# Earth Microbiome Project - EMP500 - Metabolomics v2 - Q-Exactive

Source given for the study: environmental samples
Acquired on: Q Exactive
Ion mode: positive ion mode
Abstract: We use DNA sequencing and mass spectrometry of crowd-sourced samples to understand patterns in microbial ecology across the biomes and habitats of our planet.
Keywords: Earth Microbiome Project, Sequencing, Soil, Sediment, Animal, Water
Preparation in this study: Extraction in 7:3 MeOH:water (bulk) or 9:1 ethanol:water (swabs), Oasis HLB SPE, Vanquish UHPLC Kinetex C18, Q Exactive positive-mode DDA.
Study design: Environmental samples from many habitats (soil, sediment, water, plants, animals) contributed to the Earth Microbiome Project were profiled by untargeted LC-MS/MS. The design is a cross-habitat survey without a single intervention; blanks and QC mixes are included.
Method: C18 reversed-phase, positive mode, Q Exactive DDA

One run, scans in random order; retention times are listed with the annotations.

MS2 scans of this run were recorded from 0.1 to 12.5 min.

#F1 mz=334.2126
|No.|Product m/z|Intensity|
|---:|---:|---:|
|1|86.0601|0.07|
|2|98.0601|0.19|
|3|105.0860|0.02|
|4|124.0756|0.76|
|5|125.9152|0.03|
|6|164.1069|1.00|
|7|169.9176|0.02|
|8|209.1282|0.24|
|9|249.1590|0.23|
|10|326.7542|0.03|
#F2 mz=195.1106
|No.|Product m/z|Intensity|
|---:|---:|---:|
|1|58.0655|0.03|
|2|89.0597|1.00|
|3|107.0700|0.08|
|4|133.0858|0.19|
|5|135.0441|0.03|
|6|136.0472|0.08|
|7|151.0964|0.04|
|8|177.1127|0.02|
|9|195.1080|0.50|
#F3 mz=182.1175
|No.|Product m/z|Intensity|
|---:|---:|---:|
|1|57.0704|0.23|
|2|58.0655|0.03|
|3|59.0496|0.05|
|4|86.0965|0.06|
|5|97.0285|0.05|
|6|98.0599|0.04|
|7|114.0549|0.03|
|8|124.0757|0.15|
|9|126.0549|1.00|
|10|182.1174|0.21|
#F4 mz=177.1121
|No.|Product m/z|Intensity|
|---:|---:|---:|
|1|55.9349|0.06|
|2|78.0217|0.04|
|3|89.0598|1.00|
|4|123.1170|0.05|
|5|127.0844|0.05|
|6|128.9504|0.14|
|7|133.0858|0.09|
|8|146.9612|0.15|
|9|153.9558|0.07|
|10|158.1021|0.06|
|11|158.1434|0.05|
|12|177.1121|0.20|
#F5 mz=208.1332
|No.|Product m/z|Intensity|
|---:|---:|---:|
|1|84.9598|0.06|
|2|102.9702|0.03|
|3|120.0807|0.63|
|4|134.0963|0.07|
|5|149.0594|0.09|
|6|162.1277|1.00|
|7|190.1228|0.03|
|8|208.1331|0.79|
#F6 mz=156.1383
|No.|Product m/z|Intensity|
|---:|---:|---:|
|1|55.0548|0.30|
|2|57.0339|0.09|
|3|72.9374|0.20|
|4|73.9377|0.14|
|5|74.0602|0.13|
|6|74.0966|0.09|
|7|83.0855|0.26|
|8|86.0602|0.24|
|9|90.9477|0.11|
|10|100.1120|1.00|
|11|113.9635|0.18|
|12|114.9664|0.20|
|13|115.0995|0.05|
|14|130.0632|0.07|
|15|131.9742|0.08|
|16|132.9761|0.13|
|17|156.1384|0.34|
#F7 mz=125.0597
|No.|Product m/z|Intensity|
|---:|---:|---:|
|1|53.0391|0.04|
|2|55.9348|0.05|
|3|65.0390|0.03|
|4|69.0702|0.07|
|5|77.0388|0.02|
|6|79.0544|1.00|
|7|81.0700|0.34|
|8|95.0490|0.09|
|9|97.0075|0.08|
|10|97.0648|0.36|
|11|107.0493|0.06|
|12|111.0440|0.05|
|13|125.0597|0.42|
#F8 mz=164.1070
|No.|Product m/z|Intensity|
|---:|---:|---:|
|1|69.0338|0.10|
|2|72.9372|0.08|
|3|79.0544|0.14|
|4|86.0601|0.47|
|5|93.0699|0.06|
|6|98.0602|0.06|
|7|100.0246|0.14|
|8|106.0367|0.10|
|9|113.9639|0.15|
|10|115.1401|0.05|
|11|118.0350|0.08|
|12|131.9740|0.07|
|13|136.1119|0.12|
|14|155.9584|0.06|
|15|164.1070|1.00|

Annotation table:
F1 (334.2126): Ion C18H28N3O3+, likely [M+H]+ of C18H27N3O3; structure open. RT 2.83 min.
Candidates for C18H27N3O3 [M+H]+, with the chance of each: O=C1CCCN1C=CCC(CCN1CCCC1=O)N1CCCC1=O (in silico): 7%; O=C1CCCN1C1CC(N2CCCC2=O)CC(N2CCCC2=O)C1 (in silico): 3%; none of these: 90%
Assigned peaks: 86.0601 = C4H8NO+; 98.0601 = C5H8NO+; 124.0756 = C7H10NO+; 164.1069 = C10H14NO+; 209.1282 = C11H17N2O2+; 249.1590 = C14H21N2O2+ loss of C4H7NO
F2 (195.1106): Ion C8H16N2NaO2+, likely [M+Na]+ of C8H16N2O2; structure open. Likely class: Carboxylic acids and derivatives. Another ion of the same compound would help confirm this. RT 0.60 min.
F3 (182.1175): Ion formula C10H16NO2+; adduct and structure open. RT 2.54 min.
Assigned peaks: 57.0704 = C4H9+; 59.0496 = C3H7O+; 86.0965 = C5H12N+ loss of C5H4O2; 97.0285 = C5H5O2+ loss of C5H11N; 124.0757 = C7H10NO+ loss of C3H6O; 126.0549 = C6H8NO2+ loss of C4H8; 182.1174 = C10H16NO2+ precursor
F4 (177.1121): Ion formula C8H17O4+; adduct and structure open. RT 0.52 min.
Assigned peaks: 89.0598 = C4H9O2+ loss of C4H8O2; 133.0858 = C6H13O3+ loss of C2H4O; 177.1121 = C8H17O4+ precursor
F5 (208.1332): Ion formula C12H18NO2+; adduct and structure open. RT 2.55 min.
Assigned peaks: 120.0807 = C8H10N+ loss of C4H8O2; 134.0963 = C9H12N+ loss of C3H6O2; 149.0594 = C9H9O2+ loss of C3H9N; 162.1277 = C11H16N+ loss of CH2O2; 208.1331 = C12H18NO2+ precursor
F6 (156.1383): Ion formula C9H18NO+; adduct and structure open. Possibly formed in the source. RT 2.69 min.
Assigned peaks: 55.0548 = C4H7+; 57.0339 = C3H5O+ loss of C6H13N; 74.0602 = C3H8NO+ loss of C6H10; 74.0966 = C4H12N+ loss of C5H6O; 83.0855 = C6H11+ loss of C3H7NO; 86.0602 = C4H8NO+ loss of C5H10; 100.1120 = C6H14N+ loss of C3H4O; 156.1384 = C9H18NO+ precursor
F7 (125.0597): Ion formula C7H9O2+; adduct and structure open. RT 2.46 min.
Assigned peaks: 69.0702 = C5H9+ loss of C2O2; 79.0544 = C6H7+ loss of CH2O2; 81.0700 = C6H9+ loss of CO2; 95.0490 = C6H7O+ loss of CH2O; 97.0648 = C6H9O+ loss of CO; 107.0493 = C7H7O+ loss of H2O; 111.0440 = C6H7O2+ loss of CH2; 125.0597 = C7H9O2+ precursor
F8 (164.1070): Ion formula C10H14NO+; adduct and structure open. RT 2.64 min.
Assigned peaks: 69.0338 = C4H5O+ loss of C6H9N; 79.0544 = C6H7+ loss of C4H7NO; 86.0601 = C4H8NO+ loss of C6H6; 93.0699 = C7H9+ loss of C3H5NO; 98.0602 = C5H8NO+ loss of C5H6; 136.1119 = C9H14N+ loss of CO; 164.1070 = C10H14NO+ precursor
